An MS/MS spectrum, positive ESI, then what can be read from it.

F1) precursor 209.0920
94.0656 (999, C6H8N+ loss of C4H5NO3), 192.0656 (665, C10H10NO3+ loss of NH3), 146.0601 (635, C9H8NO+ loss of CH5NO2), 187.9168 (445), 174.0550 (438, C10H8NO2+ loss of H2O + NH3), 136.0757 (430, C8H10NO+ loss of C2H3NO2), 150.0551 (287, C8H8NO2+ loss of C2H5NO), 149.0598 (254), 120.0447 (186, C7H6NO+ loss of C3H7NO2), 205.9277 (180), 105.0339 (180), 118.0654 (140, C8H8N+ loss of C2H5NO3), 87.0446 (139), 74.0243 (119, C2H4NO2+ loss of C8H9NO), 99.0081 (109, C4H3O3+ loss of C6H10N2), 164.0708 (102, C9H10NO2+ loss of CH3NO), 163.0866 (101, C9H11N2O+ loss of CH2O2), 193.0691 (84), 147.0637 (80), 124.0758 (76), 151.0388 (76), 86.0970 (69), 175.0582 (66), 176.9741 (64), 192.1022 (63), 105.0704 (59), 83.0222 (56), 191.9349 (52)
Level 3: C10H12N2O3 | [M+H]+ | Kynurenine or isomer | Nc1ccccc1C(=O)CC(N)C(=O)O. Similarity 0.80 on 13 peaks. Elutes at 0.5 min.

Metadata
Sample origin: Homo sapiens
Acquired on: Q Exactive
Study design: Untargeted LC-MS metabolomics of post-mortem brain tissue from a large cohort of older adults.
Material: brain tissue
Project: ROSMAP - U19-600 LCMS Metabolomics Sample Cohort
